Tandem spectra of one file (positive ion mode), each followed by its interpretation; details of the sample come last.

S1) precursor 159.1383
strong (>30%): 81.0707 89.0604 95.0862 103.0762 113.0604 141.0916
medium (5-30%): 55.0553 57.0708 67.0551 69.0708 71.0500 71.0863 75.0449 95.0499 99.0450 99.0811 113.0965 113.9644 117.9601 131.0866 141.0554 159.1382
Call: C9H19O2+; most likely C9H18O2 as [M+H]+. No structure assigned. It comes off at 937 s.
Candidates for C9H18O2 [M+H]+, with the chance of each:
  Perlargonic acid, CCCCCCCCC(=O)O (0.15)
  7-methyloctanoic acid, CC(C)CCCCCC(=O)O (0.14)
  6-methyloctanoic acid, CCC(C)CCCCC(=O)O (0.08)
  4-Methyl-octanoic Acid, CCCCC(C)CCC(=O)O (0.07)
  something else (0.56)
Fragment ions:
  55.0553: C4H7+
  57.0708: C4H9+
  67.0551: C5H7+
  69.0708: C5H9+
  71.0500: C4H7O+
  71.0863: C5H11+
  75.0449: C3H7O2+
  81.0707: C6H9+
  95.0862: C7H11+
  99.0811: C6H11O+
  103.0762: C5H11O2+
  113.0965: C7H13O+
  159.1382: C9H19O2+ (precursor)

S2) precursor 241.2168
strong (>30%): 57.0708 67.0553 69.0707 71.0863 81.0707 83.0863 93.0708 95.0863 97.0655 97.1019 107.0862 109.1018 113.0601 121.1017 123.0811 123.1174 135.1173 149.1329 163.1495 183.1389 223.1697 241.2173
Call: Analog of FA 18:1; mass difference -42.0470, -C3H6. Ion C15H29O2+, neutral C15H28O2. Suggests C3H6 fewer (shorter chain). The link is tentative. It comes off at 938 s.
Fragment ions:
  57.0708: C4H9+
  67.0553: C5H7+
  69.0707: C5H9+
  71.0863: C5H11+
  81.0707: C6H9+
  83.0863: C6H11+
  93.0708: C7H9+
  95.0863: C7H11+
  97.0655: C6H9O+
  97.1019: C7H13+
  107.0862: C8H11+
  109.1018: C8H13+
  121.1017: C9H13+
  123.1174: C9H15+
  163.1495: C12H19+
  241.2173: C15H29O2+ (precursor)

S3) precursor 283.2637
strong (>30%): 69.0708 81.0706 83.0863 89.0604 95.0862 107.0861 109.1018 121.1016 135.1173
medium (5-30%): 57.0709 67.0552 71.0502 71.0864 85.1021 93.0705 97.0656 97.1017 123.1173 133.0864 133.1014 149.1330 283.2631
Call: C18H35O2+; most likely C18H34O2 as [M+H]+. No structure assigned. It comes off at 940 s.
Fragment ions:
  57.0709: C4H9+
  67.0552: C5H7+
  69.0708: C5H9+
  71.0502: C4H7O+
  71.0864: C5H11+
  81.0706: C6H9+
  83.0863: C6H11+
  85.1021: C6H13+
  93.0705: C7H9+
  95.0862: C7H11+
  97.0656: C6H9O+
  97.1017: C7H13+
  107.0861: C8H11+
  109.1018: C8H13+
  121.1016: C9H13+
  123.1173: C9H15+
  133.1014: C10H13+
  135.1173: C10H15+
  149.1330: C11H17+
  283.2631: C18H35O2+ (precursor)

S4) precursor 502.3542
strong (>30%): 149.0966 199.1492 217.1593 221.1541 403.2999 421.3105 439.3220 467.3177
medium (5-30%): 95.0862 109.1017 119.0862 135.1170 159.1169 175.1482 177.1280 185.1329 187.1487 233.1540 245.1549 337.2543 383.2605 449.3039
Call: The ion is C30H48NO5+. It comes off at 939 s.
Fragment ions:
  95.0862: C7H11+
  109.1017: C8H13+
  119.0862: C9H11+
  135.1170: C10H15+
  149.0966: C10H13O+
  159.1169: C12H15+
  175.1482: C13H19+
  177.1280: C12H17O+
  185.1329: C14H17+
  187.1487: C14H19+
  199.1492: C15H19+
  217.1593: C15H21O+
  221.1541: C14H21O2+
  233.1540: C15H21O2+
  245.1549: C16H21O2+
  337.2543: C24H33O+
  383.2605: C25H35O3+
  403.2999: C29H39O+
  421.3105: C29H41O2+
  439.3220: C29H43O3+
  467.3177: C30H43O4+

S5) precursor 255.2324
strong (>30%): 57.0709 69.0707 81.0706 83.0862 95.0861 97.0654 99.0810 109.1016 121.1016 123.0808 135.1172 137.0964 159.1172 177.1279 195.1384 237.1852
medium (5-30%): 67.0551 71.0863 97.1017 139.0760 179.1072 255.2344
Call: The ion is C16H31O2+. It comes off at 937 s.
Fragment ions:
  57.0709: C4H9+
  67.0551: C5H7+
  69.0707: C5H9+
  71.0863: C5H11+
  81.0706: C6H9+
  83.0862: C6H11+
  95.0861: C7H11+
  97.0654: C6H9O+
  97.1017: C7H13+
  99.0810: C6H11O+
  109.1016: C8H13+
  121.1016: C9H13+
  123.0808: C8H11O+
  135.1172: C10H15+
  137.0964: C9H13O+
  255.2344: C16H31O2+ (precursor)

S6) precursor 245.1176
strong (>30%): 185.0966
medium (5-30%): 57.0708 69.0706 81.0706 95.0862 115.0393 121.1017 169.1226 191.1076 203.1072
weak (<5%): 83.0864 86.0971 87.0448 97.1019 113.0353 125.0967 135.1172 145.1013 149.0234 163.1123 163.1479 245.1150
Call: The ion is C15H17O3+. It comes off at 941 s.
Fragment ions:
  57.0708: C4H9+
  69.0706: C5H9+
  81.0706: C6H9+
  83.0864: C6H11+
  87.0448: C4H7O2+
  95.0862: C7H11+
  97.1019: C7H13+
  115.0393: C5H7O3+
  121.1017: C9H13+
  163.1123: C11H15O+
  185.0966: C13H13O+
  191.1076: C12H15O2+
  203.1072: C13H15O2+

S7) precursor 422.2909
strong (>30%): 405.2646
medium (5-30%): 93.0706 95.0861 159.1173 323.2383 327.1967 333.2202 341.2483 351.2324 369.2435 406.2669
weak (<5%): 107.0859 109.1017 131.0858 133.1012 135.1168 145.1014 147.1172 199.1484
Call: C24H40NO5+; most likely C24H36O5 as [M+NH4]+. No structure assigned. Likely class: Steroids and steroid derivatives. It comes off at 941 s.
Fragment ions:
  93.0706: C7H9+
  95.0861: C7H11+
  109.1017: C8H13+
  159.1173: C12H15+
  323.2383: C23H31O+
  327.1967: C21H27O3+
  341.2483: C23H33O2+
  351.2324: C24H31O2+
  369.2435: C24H33O3+
  405.2646: C24H37O5+

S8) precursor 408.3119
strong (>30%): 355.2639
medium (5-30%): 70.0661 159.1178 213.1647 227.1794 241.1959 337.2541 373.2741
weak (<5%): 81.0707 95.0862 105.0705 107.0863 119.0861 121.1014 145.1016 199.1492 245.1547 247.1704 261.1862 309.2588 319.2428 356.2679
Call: The ion is C24H42NO4+. Likely class: Steroids and steroid derivatives. It comes off at 940 s.
Fragment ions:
  81.0707: C6H9+
  107.0863: C8H11+
  145.1016: C11H13+
  159.1178: C12H15+
  199.1492: C15H19+
  213.1647: C16H21+
  261.1862: C17H25O2+
  309.2588: C23H33+
  319.2428: C24H31+
  337.2541: C24H33O+
  355.2639: C24H35O2+
  373.2741: C24H37O3+

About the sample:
Sample origin: Mus musculus
Mass spectrometer: Q-Exactive
Study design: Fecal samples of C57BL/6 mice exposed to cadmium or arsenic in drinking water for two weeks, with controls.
Medium: drinking water
Method: nanoLC Q-Exactive positive DDA
Material: feces
Time: 2 weeks exposure
Strain: C57BL/6
Study: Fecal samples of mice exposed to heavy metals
